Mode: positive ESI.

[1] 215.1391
x:55.055, intensity:10.7, assignment:C4H7+; x:67.054, intensity:5.5; x:69.070, intensity:6.9; x:70.065, intensity:100.0, assignment:C4H8N+; x:72.081, intensity:84.0, assignment:C4H10N+; x:84.044, intensity:6.8, assignment:C4H6NO+; x:84.081, intensity:11.3, assignment:C5H10N+; x:86.096, intensity:10.6, assignment:C5H12N+; x:95.086, intensity:13.5; x:98.060, intensity:5.9; x:98.097, intensity:8.4; x:116.071, intensity:97.3, assignment:C5H10NO2+ (loss of C5H9NO); x:116.966, intensity:8.4; x:169.097, intensity:9.6; x:169.134, intensity:6.9; x:170.977, intensity:10.7; x:182.977, intensity:12.0; x:215.140, intensity:29.5, assignment:C10H19N2O3+ (precursor)
-> C10H18N2O3, [M+H]+: Valylproline or an isomer (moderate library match). C1CC(C(=O)O)N(C(=O)C(N)C(C)C)C1 The spectrum does not separate it from H-Pro-Val-OH (CC(C)C(NC(=O)C1CCCN1)C(=O)O). Compound class: Organic acids and derivatives / Carboxylic acids and derivatives. tR 34 s.

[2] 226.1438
x:55.055, intensity:9.4, assignment:C4H7+; x:67.054, intensity:24.9, assignment:C5H7+; x:69.070, intensity:15.0, assignment:C5H9+; x:70.065, intensity:26.3, assignment:C4H8N+; x:76.039, intensity:24.9, assignment:C2H6NO2+; x:81.070, intensity:17.6, assignment:C6H9+; x:84.044, intensity:37.4, assignment:C4H6NO+; x:86.096, intensity:9.6, assignment:C5H12N+; x:107.086, intensity:10.7, assignment:C8H11+; x:109.101, intensity:100.0, assignment:C8H13+; x:115.087, intensity:10.7; x:123.117, intensity:24.0, assignment:C9H15+; x:151.112, intensity:10.3, assignment:C10H15O+ (loss of C2H5NO2); x:170.081, intensity:7.6, assignment:C8H12NO3+ (loss of C4H8); x:180.138, intensity:16.6, assignment:C11H18NO+ (loss of CH2O2); x:181.098, intensity:9.1; x:209.092, intensity:10.8; x:226.144, intensity:18.2, assignment:C12H20NO3+ (precursor)
-> Composition C12H20NO3+; not identified further. tR 141 s.

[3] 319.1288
x:67.054, intensity:19.2, assignment:C5H7+; x:70.065, intensity:48.7, assignment:C4H8N+; x:72.081, intensity:22.2, assignment:C4H10N+; x:81.070, intensity:18.1, assignment:C6H9+; x:84.081, intensity:30.3, assignment:C5H10N+; x:86.096, intensity:46.2, assignment:C5H12N+; x:91.054, intensity:20.8, assignment:C7H7+; x:120.081, intensity:38.9, assignment:C8H10N+; x:162.055, intensity:22.6, assignment:C9H8NO2+; x:227.117, intensity:23.8, assignment:C14H15N2O+ (loss of C2H4O4); x:228.101, intensity:20.7, assignment:C14H14NO2+ (loss of C2H5NO3); x:240.089, intensity:18.4, assignment:C14H12N2O2+•; x:241.097, intensity:38.5, assignment:C14H13N2O2+ (loss of C2H6O3); x:255.113, intensity:89.5, assignment:C15H15N2O2+ (loss of CH2O2 + H2O); x:256.097, intensity:87.8, assignment:C15H14NO3+ (loss of CH5NO2); x:283.108, intensity:42.9, assignment:C16H15N2O3+ (loss of 2 H2O); x:301.118, intensity:76.3, assignment:C16H17N2O4+ (loss of H2O); x:302.102, intensity:100.0, assignment:C16H16NO5+ (loss of NH3)
-> Composition C16H19N2O5+; not identified further. tR 145 s.
Structure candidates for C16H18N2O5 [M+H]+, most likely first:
  C=CC1=C(C)C(=O)NC1(O)C=C1NC(=O)C(CCC(=O)O)=C1C, p=0.18
  C=CC1=C(C)C(O)(C=C2NC(=O)C(CCC(=O)O)=C2C)NC1=O, p=0.07
  C=CC1=C(C)C(=O)NC1=CC1(O)NC(=O)C(CCC(=O)O)=C1C, p=0.06
  C=CC1=C(C)C(=CC2(O)NC(=O)C(CCC(=O)O)=C2C)NC1=O, p=0.04
  other, p=0.65

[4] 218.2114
x:56.965, intensity:5.5; x:57.070, intensity:5.5, assignment:C4H9+; x:70.065, intensity:10.5; x:71.086, intensity:3.1, assignment:C5H11+; x:86.096, intensity:4.3; x:87.099, intensity:1.8; x:88.076, intensity:14.3; x:102.091, intensity:2.8; x:106.086, intensity:8.9; x:120.080, intensity:4.3; x:131.002, intensity:10.2; x:135.927, intensity:1.3; x:149.012, intensity:9.0; x:176.933, intensity:1.5; x:177.007, intensity:8.7; x:194.943, intensity:5.1; x:200.201, intensity:7.0, assignment:C12H26NO+ (loss of H2O); x:218.211, intensity:100.0, assignment:C12H28NO2+ (precursor)
-> Composition C12H28NO2+; not identified further. tR 146 s.

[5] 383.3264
x:55.055, intensity:6.6, assignment:C4H7+; x:67.054, intensity:11.9, assignment:C5H7+; x:69.070, intensity:6.0, assignment:C5H9+; x:70.065, intensity:14.4, assignment:C4H8N+; x:72.081, intensity:62.1, assignment:C4H10N+; x:79.054, intensity:6.2, assignment:C6H7+; x:81.070, intensity:14.6, assignment:C6H9+; x:84.081, intensity:4.8, assignment:C5H10N+; x:91.054, intensity:5.5, assignment:C7H7+; x:93.070, intensity:6.0, assignment:C7H9+; x:95.086, intensity:10.1, assignment:C7H11+; x:119.085, intensity:4.1, assignment:C9H11+; x:182.050, intensity:9.6; x:183.052, intensity:5.8; x:251.115, intensity:6.3; x:348.289, intensity:23.4, assignment:C22H38NO2+ (loss of H2O + NH3); x:365.316, intensity:100.0, assignment:C22H41N2O2+ (loss of H2O); x:383.329, intensity:7.6, assignment:C22H43N2O3+ (precursor)
-> Likely formula C22H42N2O3 ([M+H]+, ion C22H43N2O3+). tR 156 s.

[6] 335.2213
x:67.054, intensity:85.4, assignment:C5H7+; x:79.054, intensity:49.8, assignment:C6H7+; x:81.070, intensity:84.3, assignment:C6H9+; x:84.081, intensity:33.0; x:91.054, intensity:60.7, assignment:C7H7+; x:93.070, intensity:71.8, assignment:C7H9+; x:95.086, intensity:53.7, assignment:C7H11+; x:105.070, intensity:63.3, assignment:C8H9+; x:117.070, intensity:37.9, assignment:C9H9+; x:119.086, intensity:43.0, assignment:C9H11+; x:131.086, intensity:55.5, assignment:C10H11+; x:145.101, intensity:42.3, assignment:C11H13+; x:147.080, intensity:32.3, assignment:C10H11O+; x:157.101, intensity:39.3, assignment:C12H13+; x:209.133, intensity:81.6; x:227.143, intensity:49.7; x:299.200, intensity:100.0, assignment:C20H27O2+ (loss of 2 H2O); x:317.215, intensity:63.1
-> Level 2: Prostaglandin E2 | C20H32O5 | [M+H-H2O]+ | C(C)CCCC(O)C=CC1C(O)CC(=O)C1CC=CCCCC(=O)O. Compound class: Lipids and lipid-like molecules / Fatty Acyls. tR 158 s.

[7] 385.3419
x:55.055, intensity:18.3, assignment:C4H7+; x:67.054, intensity:19.2, assignment:C5H7+; x:69.070, intensity:9.6, assignment:C5H9+; x:70.065, intensity:25.7, assignment:C4H8N+; x:72.081, intensity:93.0, assignment:C4H10N+; x:79.054, intensity:12.1, assignment:C6H7+; x:81.070, intensity:23.3, assignment:C6H9+; x:84.081, intensity:29.1, assignment:C5H10N+; x:93.070, intensity:18.6, assignment:C7H9+; x:95.085, intensity:36.0, assignment:C7H11+; x:97.065, intensity:16.6, assignment:C6H9O+; x:109.065, intensity:18.1, assignment:C7H9O+; x:129.102, intensity:17.6, assignment:C6H13N2O+; x:135.117, intensity:11.4, assignment:C10H15+; x:297.298, intensity:18.5; x:350.305, intensity:49.0, assignment:C22H40NO2+ (loss of H2O + NH3); x:367.332, intensity:90.5, assignment:C22H43N2O2+ (loss of H2O); x:385.343, intensity:100.0, assignment:C22H45N2O3+ (precursor)
-> Likely formula C22H44N2O3 ([M+H]+, ion C22H45N2O3+). Class: Fatty Acyls. tR 159 s.

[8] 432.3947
x:55.055, intensity:3.3, assignment:C4H7+; x:58.065, intensity:9.5, assignment:C3H8N+; x:67.054, intensity:7.5, assignment:C5H7+; x:70.065, intensity:4.4, assignment:C4H8N+; x:72.081, intensity:30.1, assignment:C4H10N+; x:79.054, intensity:5.2, assignment:C6H7+; x:81.070, intensity:6.5, assignment:C6H9+; x:84.081, intensity:20.6, assignment:C5H10N+; x:91.054, intensity:6.6, assignment:C7H7+; x:93.070, intensity:5.2, assignment:C7H9+; x:95.085, intensity:5.4, assignment:C7H11+; x:105.070, intensity:3.9, assignment:C8H9+; x:112.112, intensity:23.2, assignment:C7H14N+; x:119.086, intensity:3.3, assignment:C9H11+; x:344.295, intensity:10.0, assignment:C23H38NO+ (loss of C4H12N2); x:358.311, intensity:6.6, assignment:C24H40NO+ (loss of C3H10N2); x:415.368, intensity:14.6, assignment:C27H47N2O+ (loss of NH3); x:432.394, intensity:100.0, assignment:C27H50N3O+ (precursor)
-> Likely formula C27H49N3O ([M+H]+, ion C27H50N3O+). Class: Carboxylic acids and derivatives. tR 161 s.

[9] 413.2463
x:60.045, intensity:100.0, assignment:C2H6NO+; x:67.054, intensity:12.1, assignment:C5H7+; x:69.070, intensity:16.8, assignment:C5H9+; x:79.054, intensity:8.8, assignment:C6H7+; x:81.070, intensity:85.5, assignment:C6H9+; x:85.028, intensity:6.5, assignment:C4H5O2+; x:93.070, intensity:16.0, assignment:C7H9+; x:95.086, intensity:31.2, assignment:C7H11+; x:107.086, intensity:10.6, assignment:C8H11+; x:109.101, intensity:14.9, assignment:C8H13+; x:121.101, intensity:15.3, assignment:C9H13+; x:122.027, intensity:8.9, assignment:C3H8NO2S+; x:123.117, intensity:9.3, assignment:C9H15+; x:132.012, intensity:6.2, assignment:C4H6NO2S+; x:135.117, intensity:8.6, assignment:C10H15+; x:149.133, intensity:12.2, assignment:C11H17+; x:191.049, intensity:21.7; x:209.059, intensity:71.9
-> Likely formula C21H36N2O4S ([M+H]+, ion C21H37N2O4S+). tR 161 s.
Structure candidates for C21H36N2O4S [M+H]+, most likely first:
  CC(C)=CCCC(C)=CCCC(C)=CCSCC(NC(=O)C(N)CO)C(=O)O (in silico), p=0.21
  other, p=0.79

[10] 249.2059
x:57.070, intensity:17.5, assignment:C4H9+; x:59.049, intensity:100.0, assignment:C3H7O+; x:81.070, intensity:4.1, assignment:C6H9+; x:137.060, intensity:4.3
-> Likely formula C13H28O4 ([M+H]+, ion C13H29O4+). Class: Organooxygen compounds. tR 164 s.
Structure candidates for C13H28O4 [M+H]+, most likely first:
  2-[2-(2-butoxypropoxy)propoxy]propan-1-ol, CCCCOC(C)COC(C)COC(C)CO, p=0.06
  3-[3-(3-butoxypropoxy)propoxy]propan-1-ol, CCCCOCCCOCCCOCCCO, p=0.06
  other, p=0.88

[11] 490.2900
x:60.081, intensity:4.6; x:86.096, intensity:20.1, assignment:C5H12N+; x:104.107, intensity:100.0, assignment:C5H14NO+; x:146.982, intensity:11.2, assignment:C2H5NaO4P+; x:184.073, intensity:4.4; x:285.242, intensity:8.6, assignment:C17H33O3+; x:431.217, intensity:41.1, assignment:C19H37NaO7P+ (loss of C3H9N); x:490.291, intensity:28.9, assignment:C22H46NNaO7P+ (precursor)
-> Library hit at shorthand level: LPC 14:0 | C22H46NO7P | [M+Na]+. Class: lysophosphatidylcholine. tR 170 s.

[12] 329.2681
x:55.055, intensity:65.5, assignment:C4H7+; x:57.070, intensity:42.4, assignment:C4H9+; x:67.054, intensity:77.1, assignment:C5H7+; x:69.070, intensity:68.3, assignment:C5H9+; x:79.054, intensity:46.6, assignment:C6H7+; x:81.070, intensity:100.0, assignment:C6H9+; x:83.086, intensity:61.0, assignment:C6H11+; x:93.070, intensity:56.5, assignment:C7H9+; x:95.086, intensity:86.3, assignment:C7H11+; x:97.101, intensity:44.5, assignment:C7H13+; x:107.085, intensity:41.4, assignment:C8H11+; x:109.101, intensity:39.4, assignment:C8H13+; x:121.101, intensity:85.9, assignment:C9H13+; x:123.117, intensity:31.2, assignment:C9H15+; x:135.117, intensity:70.2, assignment:C10H15+; x:219.211, intensity:92.5, assignment:C16H27+; x:237.221, intensity:88.5, assignment:C16H29O+ (loss of C3H8O3); x:311.258, intensity:61.4, assignment:C19H35O3+ (loss of H2O)
-> Likely formula C19H36O4 ([M+H]+, ion C19H37O4+). Class: Glycerolipids. tR 188 s.

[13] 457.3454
x:55.055, intensity:9.0, assignment:C4H7+; x:57.070, intensity:7.9, assignment:C4H9+; x:69.070, intensity:10.9, assignment:C5H9+; x:83.086, intensity:6.0, assignment:C6H11+; x:86.096, intensity:34.2, assignment:C5H12N+; x:87.026, intensity:8.0, assignment:C4H7S+; x:95.085, intensity:6.0, assignment:C7H11+; x:99.026, intensity:7.6, assignment:C5H7S+; x:116.053, intensity:16.3, assignment:C5H10NS+; x:120.081, intensity:6.6, assignment:C8H10N+; x:132.102, intensity:7.2, assignment:C6H14NO2+; x:140.107, intensity:7.7, assignment:C8H14NO+; x:172.079, intensity:12.0, assignment:C8H14NOS+; x:240.269, intensity:11.3, assignment:C16H34N+; x:298.256, intensity:36.1, assignment:C18H36NS+; x:354.337, intensity:7.6, assignment:C22H44NO2+; x:440.320, intensity:9.8, assignment:C25H46NO3S+ (loss of NH3); x:457.345, intensity:100.0, assignment:C25H49N2O3S+ (precursor)
-> Likely formula C25H48N2O3S ([M+H]+, ion C25H49N2O3S+). Class: Carboxylic acids and derivatives. tR 208 s.

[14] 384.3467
x:57.070, intensity:5.2, assignment:C4H9+; x:69.070, intensity:6.6, assignment:C5H9+; x:72.081, intensity:11.5, assignment:C4H10N+; x:81.070, intensity:5.1, assignment:C6H9+; x:86.096, intensity:100.0, assignment:C5H12N+; x:95.086, intensity:5.0, assignment:C7H11+; x:146.117, intensity:43.9, assignment:C7H16NO2+; x:324.326, intensity:4.3, assignment:C21H42NO+ (loss of C2H4O2)
-> Likely formula C23H45NO3 ([M+H]+, ion C23H46NO3+). Class: Carboxylic acids and derivatives. tR 210 s.

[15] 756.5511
x:60.081, intensity:5.8, assignment:C3H10N+; x:86.096, intensity:33.4, assignment:C5H12N+; x:125.000, intensity:21.7, assignment:C2H6O4P+; x:184.073, intensity:100.0, assignment:C5H15NO4P+
-> Lipid PC 34:3 (C42H78NO8P, [M+H]+); chains and positions are not fixed. tR 242 s.

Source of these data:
Species: Mus musculus
MS platform: Q Exactive
Preparation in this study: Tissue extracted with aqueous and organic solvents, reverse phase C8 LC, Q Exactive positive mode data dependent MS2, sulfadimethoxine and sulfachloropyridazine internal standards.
Sample: health: healthy; distance from anus: 15 cm; method: C8 reverse phase, positive mode, Q Exactive ddMS2; material: small intestine tissue; setting: ileum; time: 12 days post infection; treatment: uninfected control
Data set: Mice GIMap Small-Intestine Positive
Repository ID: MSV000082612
